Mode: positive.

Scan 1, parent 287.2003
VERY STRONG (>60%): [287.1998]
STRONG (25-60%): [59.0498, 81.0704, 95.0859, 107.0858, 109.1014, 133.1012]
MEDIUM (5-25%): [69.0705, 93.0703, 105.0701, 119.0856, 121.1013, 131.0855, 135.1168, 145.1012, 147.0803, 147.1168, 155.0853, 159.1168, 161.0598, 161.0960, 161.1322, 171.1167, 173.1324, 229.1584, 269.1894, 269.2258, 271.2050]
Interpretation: Composition C19H27O2+; not identified further. Elutes at 8.3 min.
Peak assignments: 59.0498 C3H7O+; 69.0705 C5H9+; 81.0704 C6H9+; 93.0703 C7H9+; 95.0859 C7H11+; 105.0701 C8H9+; 107.0858 C8H11+; 109.1014 C8H13+; 119.0856 C9H11+; 155.0853 C12H11+; 161.0598 C10H9O2+; 161.0960 C11H13O+; 161.1322 C12H17+; 229.1584 C16H21O+ loss of C3H6O; 269.1894 C19H25O+ loss of H2O; 287.1998 precursor

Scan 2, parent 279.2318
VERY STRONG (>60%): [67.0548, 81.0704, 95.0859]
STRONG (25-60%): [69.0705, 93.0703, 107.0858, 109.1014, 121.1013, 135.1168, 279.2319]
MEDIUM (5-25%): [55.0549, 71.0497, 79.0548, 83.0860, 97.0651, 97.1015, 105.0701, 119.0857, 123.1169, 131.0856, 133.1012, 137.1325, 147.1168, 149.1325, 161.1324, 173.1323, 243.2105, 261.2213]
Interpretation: Composition C18H31O2+; not identified further. Likely class: Fatty Acyls. Elutes at 8.2 min.
Peak assignments: 55.0549 C4H7+; 67.0548 C5H7+; 69.0705 C5H9+; 71.0497 C4H7O+; 79.0548 C6H7+; 81.0704 C6H9+; 83.0860 C6H11+; 93.0703 C7H9+; 95.0859 C7H11+; 97.0651 C6H9O+; 97.1015 C7H13+; 105.0701 C8H9+; 107.0858 C8H11+; 109.1014 C8H13+; 119.0857 C9H11+; 137.1325 C10H17+; 149.1325 C11H17+; 161.1324 C12H17+; 243.2105 C18H27+ loss of 2 H2O; 261.2213 C18H29O+ loss of H2O; 279.2319 precursor

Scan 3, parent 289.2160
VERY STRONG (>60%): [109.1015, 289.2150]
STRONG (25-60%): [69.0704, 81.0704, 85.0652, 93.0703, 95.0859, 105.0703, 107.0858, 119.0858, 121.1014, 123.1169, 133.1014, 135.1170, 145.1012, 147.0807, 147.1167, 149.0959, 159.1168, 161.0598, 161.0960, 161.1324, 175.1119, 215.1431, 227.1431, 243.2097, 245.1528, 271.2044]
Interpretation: Composition C19H29O2+; not identified further. Elutes at 8.2 min.
Peak assignments: 69.0704 C5H9+; 81.0704 C6H9+; 85.0652 C5H9O+; 93.0703 C7H9+; 95.0859 C7H11+; 105.0703 C8H9+; 107.0858 C8H11+; 109.1015 C8H13+; 119.0858 C9H11+; 161.0598 C10H9O2+; 161.0960 C11H13O+; 161.1324 C12H17+; 175.1119 C12H15O+; 215.1431 C15H19O+ loss of C4H10O; 227.1431 C16H19O+ loss of C3H10O; 289.2150 precursor

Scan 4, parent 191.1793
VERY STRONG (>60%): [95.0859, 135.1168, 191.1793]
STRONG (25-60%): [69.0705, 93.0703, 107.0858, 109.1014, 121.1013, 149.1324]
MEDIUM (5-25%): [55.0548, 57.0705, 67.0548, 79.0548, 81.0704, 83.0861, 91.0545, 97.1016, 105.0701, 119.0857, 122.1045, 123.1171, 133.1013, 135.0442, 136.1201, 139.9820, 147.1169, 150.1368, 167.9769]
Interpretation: Composition C14H23+; not identified further. Elutes at 8.2 min.
Peak assignments: 55.0548 C4H7+; 57.0705 C4H9+; 67.0548 C5H7+; 69.0705 C5H9+; 79.0548 C6H7+; 81.0704 C6H9+; 83.0861 C6H11+; 91.0545 C7H7+; 93.0703 C7H9+ loss of C7H14; 95.0859 C7H11+ loss of C7H12; 97.1016 C7H13+ loss of C7H10; 105.0701 C8H9+ loss of C6H14; 107.0858 C8H11+ loss of C6H12; 109.1014 C8H13+ loss of C6H10; 119.0857 C9H11+ loss of C5H12; 149.1324 C11H17+ loss of C3H6; 191.1793 precursor

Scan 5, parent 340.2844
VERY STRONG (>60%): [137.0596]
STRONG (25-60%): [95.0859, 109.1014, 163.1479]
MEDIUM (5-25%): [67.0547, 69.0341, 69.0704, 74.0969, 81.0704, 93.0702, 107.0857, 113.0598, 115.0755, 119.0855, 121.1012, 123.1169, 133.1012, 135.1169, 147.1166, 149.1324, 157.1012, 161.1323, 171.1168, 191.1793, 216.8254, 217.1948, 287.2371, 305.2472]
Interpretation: Likely formula C20H34O3 ([M+NH4]+, ion C20H38NO3+). Elutes at 8.3 min.
Peak assignments: 67.0547 C5H7+; 69.0341 C4H5O+; 69.0704 C5H9+; 81.0704 C6H9+; 93.0702 C7H9+; 95.0859 C7H11+; 107.0857 C8H11+; 109.1014 C8H13+; 113.0598 C6H9O2+; 115.0755 C6H11O2+; 119.0855 C9H11+; 137.0596 C8H9O2+; 149.1324 C11H17+; 161.1323 C12H17+; 163.1479 C12H19+; 191.1793 C14H23+; 287.2371 C20H31O+ loss of 2 H2O + NH3; 305.2472 C20H33O2+ loss of H2O + NH3

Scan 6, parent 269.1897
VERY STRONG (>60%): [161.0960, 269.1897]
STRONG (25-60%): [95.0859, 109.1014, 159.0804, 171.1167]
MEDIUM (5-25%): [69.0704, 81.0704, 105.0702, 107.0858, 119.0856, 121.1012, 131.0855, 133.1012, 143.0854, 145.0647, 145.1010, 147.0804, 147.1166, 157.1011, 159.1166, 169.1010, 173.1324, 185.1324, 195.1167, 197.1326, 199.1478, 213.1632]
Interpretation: Composition C19H25O+; not identified further. Elutes at 8.3 min.
Peak assignments: 69.0704 C5H9+; 81.0704 C6H9+; 95.0859 C7H11+; 105.0702 C8H9+; 107.0858 C8H11+; 109.1014 C8H13+; 119.0856 C9H11+; 143.0854 C11H11+; 145.0647 C10H9O+; 159.0804 C11H11O+; 161.0960 C11H13O+; 169.1010 C13H13+; 185.1324 C14H17+ loss of C5H8O; 195.1167 C15H15+ loss of C4H10O; 197.1326 C15H17+ loss of C4H8O; 199.1478 C15H19+ loss of C4H6O; 213.1632 C16H21+ loss of C3H4O; 269.1897 precursor

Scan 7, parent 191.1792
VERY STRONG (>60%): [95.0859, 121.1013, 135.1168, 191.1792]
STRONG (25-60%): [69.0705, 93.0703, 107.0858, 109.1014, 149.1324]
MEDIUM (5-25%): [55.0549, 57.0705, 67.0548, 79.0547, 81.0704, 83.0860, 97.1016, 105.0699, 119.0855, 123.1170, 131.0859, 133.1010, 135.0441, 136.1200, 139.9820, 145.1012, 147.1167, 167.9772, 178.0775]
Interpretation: Composition C14H23+; not identified further. Elutes at 8.3 min.
Peak assignments: 55.0549 C4H7+; 57.0705 C4H9+; 67.0548 C5H7+; 69.0705 C5H9+; 79.0547 C6H7+; 81.0704 C6H9+; 83.0860 C6H11+; 93.0703 C7H9+ loss of C7H14; 95.0859 C7H11+ loss of C7H12; 97.1016 C7H13+ loss of C7H10; 105.0699 C8H9+ loss of C6H14; 107.0858 C8H11+ loss of C6H12; 109.1014 C8H13+ loss of C6H10; 119.0855 C9H11+ loss of C5H12; 149.1324 C11H17+ loss of C3H6; 191.1792 precursor

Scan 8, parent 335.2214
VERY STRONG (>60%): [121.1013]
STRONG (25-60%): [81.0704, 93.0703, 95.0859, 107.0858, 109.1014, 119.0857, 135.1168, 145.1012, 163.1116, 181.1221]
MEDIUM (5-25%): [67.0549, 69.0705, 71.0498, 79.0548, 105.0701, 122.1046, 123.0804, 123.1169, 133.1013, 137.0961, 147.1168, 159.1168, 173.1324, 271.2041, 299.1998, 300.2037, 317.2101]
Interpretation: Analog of 7-ethenyl-1,4a,7-trimethyl-6-oxo-2,3,4,8,8a,9,10,10a-octahydrophenanthrene-1-carboxylic acid (C=CC1(C)CC2CCC3C(C)(C(=O)O)CCCC3(C)C2=CC1=O); mass difference +18.0106, +H2O. Ion formula C20H31O4+. Treat the relationship as a lead only. Elutes at 8.3 min.
Peak assignments: 67.0549 C5H7+; 69.0705 C5H9+; 79.0548 C6H7+; 81.0704 C6H9+; 93.0703 C7H9+; 95.0859 C7H11+; 105.0701 C8H9+; 107.0858 C8H11+; 109.1014 C8H13+; 119.0857 C9H11+; 123.0804 C8H11O+; 137.0961 C9H13O+; 163.1116 C11H15O+; 181.1221 C11H17O2+

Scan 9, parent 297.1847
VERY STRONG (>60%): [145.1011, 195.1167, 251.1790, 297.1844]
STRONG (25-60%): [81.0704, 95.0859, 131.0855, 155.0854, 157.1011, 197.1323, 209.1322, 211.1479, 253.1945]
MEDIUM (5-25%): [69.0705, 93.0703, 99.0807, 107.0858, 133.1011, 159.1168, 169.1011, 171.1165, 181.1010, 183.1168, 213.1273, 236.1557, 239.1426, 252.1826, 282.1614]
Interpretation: Composition C20H25O2+; not identified further. Elutes at 8.2 min.
Peak assignments: 69.0705 C5H9+; 81.0704 C6H9+; 93.0703 C7H9+; 95.0859 C7H11+; 99.0807 C6H11O+; 107.0858 C8H11+; 155.0854 C12H11+; 169.1011 C13H13+; 181.1010 C14H13+; 183.1168 C14H15+; 195.1167 C15H15+; 197.1323 C15H17+; 209.1322 C16H17+ loss of C4H8O2; 211.1479 C16H19+ loss of C4H6O2; 213.1273 C15H17O+ loss of C5H8O; 236.1557 C18H20+•; 239.1426 C17H19O+ loss of C3H6O; 251.1790 C19H23+ loss of CH2O2; 253.1945 C19H25+ loss of CO2; 282.1614 C19H22O2+•; 297.1844 precursor

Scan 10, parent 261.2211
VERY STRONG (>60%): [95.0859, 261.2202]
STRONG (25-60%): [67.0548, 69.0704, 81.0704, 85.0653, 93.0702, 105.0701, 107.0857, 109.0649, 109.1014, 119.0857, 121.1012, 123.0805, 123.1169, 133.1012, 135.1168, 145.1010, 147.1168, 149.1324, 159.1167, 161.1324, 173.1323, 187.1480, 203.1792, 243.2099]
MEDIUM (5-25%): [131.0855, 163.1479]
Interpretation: Composition C18H29O+; not identified further. Elutes at 8.3 min.
Peak assignments: 67.0548 C5H7+; 69.0704 C5H9+; 81.0704 C6H9+; 85.0653 C5H9O+; 93.0702 C7H9+; 95.0859 C7H11+; 105.0701 C8H9+; 107.0857 C8H11+; 109.0649 C7H9O+; 109.1014 C8H13+; 119.0857 C9H11+; 123.0805 C8H11O+; 149.1324 C11H17+; 161.1324 C12H17+; 163.1479 C12H19+ loss of C6H10O; 187.1480 C14H19+ loss of C4H10O; 203.1792 C15H23+ loss of C3H6O; 261.2202 precursor

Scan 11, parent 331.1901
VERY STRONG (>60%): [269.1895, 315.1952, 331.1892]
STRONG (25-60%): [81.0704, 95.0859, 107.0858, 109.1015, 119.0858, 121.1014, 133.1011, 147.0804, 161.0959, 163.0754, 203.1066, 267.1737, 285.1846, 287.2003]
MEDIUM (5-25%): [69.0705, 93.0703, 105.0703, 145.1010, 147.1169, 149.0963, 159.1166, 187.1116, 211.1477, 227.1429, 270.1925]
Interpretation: Composition C20H27O4+; not identified further. Elutes at 8.2 min.
Peak assignments: 69.0705 C5H9+; 81.0704 C6H9+; 93.0703 C7H9+; 95.0859 C7H11+; 105.0703 C8H9+; 107.0858 C8H11+; 109.1015 C8H13+; 119.0858 C9H11+; 161.0959 C11H13O+; 163.0754 C10H11O2+; 187.1116 C13H15O+; 203.1066 C13H15O2+; 211.1477 C16H19+; 227.1429 C16H19O+; 267.1737 C19H23O+ loss of CH2O2 + H2O; 269.1895 C19H25O+ loss of CH2O3; 285.1846 C19H25O2+ loss of CH2O2; 287.2003 C19H27O2+ loss of CO2; 331.1892 precursor

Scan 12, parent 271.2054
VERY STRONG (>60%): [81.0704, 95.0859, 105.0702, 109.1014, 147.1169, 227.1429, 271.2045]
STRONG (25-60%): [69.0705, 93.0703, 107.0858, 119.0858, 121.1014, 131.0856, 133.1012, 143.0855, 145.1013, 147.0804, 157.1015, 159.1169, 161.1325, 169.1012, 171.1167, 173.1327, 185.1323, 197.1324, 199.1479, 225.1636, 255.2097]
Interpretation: Composition C19H27O+; not identified further. Elutes at 8.1 min.
Peak assignments: 69.0705 C5H9+; 81.0704 C6H9+; 93.0703 C7H9+; 95.0859 C7H11+; 105.0702 C8H9+; 107.0858 C8H11+; 109.1014 C8H13+; 119.0858 C9H11+; 143.0855 C11H11+; 161.1325 C12H17+; 169.1012 C13H13+; 185.1323 C14H17+ loss of C5H10O; 197.1324 C15H17+ loss of C4H10O; 199.1479 C15H19+ loss of C4H8O; 225.1636 C17H21+ loss of C2H6O; 227.1429 C16H19O+ loss of C3H8; 271.2045 precursor

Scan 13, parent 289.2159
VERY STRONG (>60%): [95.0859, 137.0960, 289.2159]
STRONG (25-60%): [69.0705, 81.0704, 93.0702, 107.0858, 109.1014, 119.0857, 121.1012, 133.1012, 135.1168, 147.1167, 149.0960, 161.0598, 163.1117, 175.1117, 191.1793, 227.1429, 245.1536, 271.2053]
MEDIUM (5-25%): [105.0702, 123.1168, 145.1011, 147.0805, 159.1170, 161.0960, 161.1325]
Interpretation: Composition C19H29O2+; not identified further. Possibly formed in the source. Elutes at 8.1 min.
Peak assignments: 69.0705 C5H9+; 81.0704 C6H9+; 93.0702 C7H9+; 95.0859 C7H11+; 105.0702 C8H9+; 107.0858 C8H11+; 109.1014 C8H13+; 119.0857 C9H11+; 137.0960 C9H13O+; 161.0598 C10H9O2+; 161.0960 C11H13O+; 161.1325 C12H17+; 163.1117 C11H15O+; 175.1117 C12H15O+; 191.1793 C14H23+ loss of C5H6O2; 227.1429 C16H19O+ loss of C3H10O; 245.1536 C16H21O2+ loss of C3H8; 271.2053 C19H27O+ loss of H2O; 289.2159 precursor

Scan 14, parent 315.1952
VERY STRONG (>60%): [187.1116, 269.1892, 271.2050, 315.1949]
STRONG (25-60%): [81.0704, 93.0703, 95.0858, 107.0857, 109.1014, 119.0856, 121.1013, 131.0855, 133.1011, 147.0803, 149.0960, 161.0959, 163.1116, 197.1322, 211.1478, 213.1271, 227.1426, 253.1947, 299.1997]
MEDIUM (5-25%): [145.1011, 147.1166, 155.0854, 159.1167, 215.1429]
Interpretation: Composition C20H27O3+; not identified further. Possibly formed in the source. Elutes at 8.3 min.
Peak assignments: 81.0704 C6H9+; 93.0703 C7H9+; 95.0858 C7H11+; 107.0857 C8H11+; 109.1014 C8H13+; 119.0856 C9H11+; 155.0854 C12H11+; 161.0959 C11H13O+; 163.1116 C11H15O+; 187.1116 C13H15O+; 197.1322 C15H17+; 211.1478 C16H19+; 213.1271 C15H17O+; 215.1429 C15H19O+; 227.1426 C16H19O+ loss of C4H8O2; 253.1947 C19H25+ loss of CH2O3; 315.1949 precursor

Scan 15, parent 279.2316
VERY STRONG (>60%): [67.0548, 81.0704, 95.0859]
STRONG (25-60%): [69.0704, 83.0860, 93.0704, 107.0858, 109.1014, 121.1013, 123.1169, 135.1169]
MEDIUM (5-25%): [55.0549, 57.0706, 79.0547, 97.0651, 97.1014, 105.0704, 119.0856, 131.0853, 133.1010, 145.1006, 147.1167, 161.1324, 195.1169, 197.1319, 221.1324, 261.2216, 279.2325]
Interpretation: Composition C18H31O2+; not identified further. Likely class: Fatty Acyls. Elutes at 8.3 min.
Peak assignments: 55.0549 C4H7+; 57.0706 C4H9+; 67.0548 C5H7+; 69.0704 C5H9+; 79.0547 C6H7+; 81.0704 C6H9+; 83.0860 C6H11+; 93.0704 C7H9+; 95.0859 C7H11+; 97.0651 C6H9O+; 97.1014 C7H13+; 105.0704 C8H9+; 107.0858 C8H11+; 109.1014 C8H13+; 119.0856 C9H11+; 161.1324 C12H17+; 261.2216 C18H29O+ loss of H2O; 279.2325 precursor

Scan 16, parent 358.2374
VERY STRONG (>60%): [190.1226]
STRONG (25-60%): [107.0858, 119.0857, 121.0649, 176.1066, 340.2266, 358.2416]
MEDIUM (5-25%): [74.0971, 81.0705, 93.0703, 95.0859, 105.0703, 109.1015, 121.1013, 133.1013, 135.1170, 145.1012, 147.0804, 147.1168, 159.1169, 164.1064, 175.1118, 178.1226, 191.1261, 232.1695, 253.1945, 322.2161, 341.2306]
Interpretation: Composition C22H32NO3+; not identified further. Elutes at 8.2 min.
Peak assignments: 74.0971 C4H12N+; 81.0705 C6H9+; 93.0703 C7H9+; 95.0859 C7H11+; 105.0703 C8H9+; 107.0858 C8H11+; 109.1015 C8H13+; 119.0857 C9H11+; 121.0649 C8H9O+; 164.1064 C10H14NO+; 175.1118 C12H15O+; 176.1066 C11H14NO+; 178.1226 C11H16NO+; 190.1226 C12H16NO+; 232.1695 C15H22NO+; 253.1945 C19H25+; 322.2161 C22H28NO+ loss of 2 H2O; 340.2266 C22H30NO2+ loss of H2O; 358.2416 precursor

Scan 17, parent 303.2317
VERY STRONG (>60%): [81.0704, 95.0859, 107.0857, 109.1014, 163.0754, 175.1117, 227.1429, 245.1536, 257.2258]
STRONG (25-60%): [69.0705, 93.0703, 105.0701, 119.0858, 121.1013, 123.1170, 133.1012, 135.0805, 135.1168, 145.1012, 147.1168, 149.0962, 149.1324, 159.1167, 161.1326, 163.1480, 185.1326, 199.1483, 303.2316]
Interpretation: Composition C20H31O2+; not identified further. Elutes at 8.1 min.
Peak assignments: 69.0705 C5H9+; 81.0704 C6H9+; 93.0703 C7H9+; 95.0859 C7H11+; 105.0701 C8H9+; 107.0857 C8H11+; 109.1014 C8H13+; 119.0858 C9H11+; 135.0805 C9H11O+; 149.1324 C11H17+; 161.1326 C12H17+; 163.0754 C10H11O2+; 163.1480 C12H19+; 175.1117 C12H15O+; 185.1326 C14H17+; 199.1483 C15H19+; 245.1536 C16H21O2+ loss of C4H10; 257.2258 C19H29+ loss of CH2O2; 303.2316 precursor

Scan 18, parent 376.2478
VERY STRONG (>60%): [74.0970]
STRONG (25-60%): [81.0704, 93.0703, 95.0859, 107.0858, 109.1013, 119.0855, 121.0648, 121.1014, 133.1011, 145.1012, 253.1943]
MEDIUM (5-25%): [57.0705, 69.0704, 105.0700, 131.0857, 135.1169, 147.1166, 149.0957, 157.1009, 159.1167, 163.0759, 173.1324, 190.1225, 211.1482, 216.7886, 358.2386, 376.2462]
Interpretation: Composition C22H34NO4+; not identified further. Elutes at 8.3 min.
Peak assignments: 57.0705 C4H9+; 69.0704 C5H9+; 74.0970 C4H12N+; 81.0704 C6H9+; 93.0703 C7H9+; 95.0859 C7H11+; 105.0700 C8H9+; 107.0858 C8H11+; 109.1013 C8H13+; 119.0855 C9H11+; 121.0648 C8H9O+; 163.0759 C10H11O2+; 190.1225 C12H16NO+; 211.1482 C16H19+; 358.2386 C22H32NO3+ loss of H2O; 376.2462 precursor

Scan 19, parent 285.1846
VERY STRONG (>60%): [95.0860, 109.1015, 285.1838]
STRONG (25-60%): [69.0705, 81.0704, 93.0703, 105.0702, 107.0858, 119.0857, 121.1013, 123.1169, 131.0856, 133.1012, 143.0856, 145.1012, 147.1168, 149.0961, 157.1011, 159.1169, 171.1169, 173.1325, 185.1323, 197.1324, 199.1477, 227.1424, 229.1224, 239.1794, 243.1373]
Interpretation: Composition C19H25O2+; not identified further. Elutes at 8.2 min.
Peak assignments: 69.0705 C5H9+; 81.0704 C6H9+; 93.0703 C7H9+; 95.0860 C7H11+; 105.0702 C8H9+; 107.0858 C8H11+; 109.1015 C8H13+; 119.0857 C9H11+; 143.0856 C11H11+; 185.1323 C14H17+; 197.1324 C15H17+ loss of C4H8O2; 199.1477 C15H19+ loss of C4H6O2; 227.1424 C16H19O+ loss of C3H6O; 229.1224 C15H17O2+ loss of C4H8; 239.1794 C18H23+ loss of CH2O2; 285.1838 precursor

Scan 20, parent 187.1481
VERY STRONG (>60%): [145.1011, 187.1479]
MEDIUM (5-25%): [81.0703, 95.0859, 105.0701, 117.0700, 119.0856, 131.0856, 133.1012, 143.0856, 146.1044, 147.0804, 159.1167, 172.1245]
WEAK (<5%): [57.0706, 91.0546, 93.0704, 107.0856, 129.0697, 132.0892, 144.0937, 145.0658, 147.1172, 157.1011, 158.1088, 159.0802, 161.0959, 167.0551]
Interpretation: Composition C14H19+; not identified further. Elutes at 8.2 min.
Peak assignments: 57.0706 C4H9+; 81.0703 C6H9+; 91.0546 C7H7+ loss of C7H12; 93.0704 C7H9+ loss of C7H10; 95.0859 C7H11+ loss of C7H8; 105.0701 C8H9+ loss of C6H10; 107.0856 C8H11+ loss of C6H8; 117.0700 C9H9+ loss of C5H10; 119.0856 C9H11+ loss of C5H8; 129.0697 C10H9+ loss of C4H10; 143.0856 C11H11+ loss of C3H8; 172.1245 C13H16+•; 187.1479 precursor

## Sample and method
Source given for the study: environmental samples
MS platform: Q Exactive HF
Preparation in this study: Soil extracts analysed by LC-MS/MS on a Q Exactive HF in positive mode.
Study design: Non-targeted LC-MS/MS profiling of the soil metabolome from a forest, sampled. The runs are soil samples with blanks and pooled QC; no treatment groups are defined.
Material: forest soil
Setting: forest
Method: positive mode LC-MS/MS, Q Exactive HF
Data set: Tuebingen Forest Soil Meta-Metabolome
Repository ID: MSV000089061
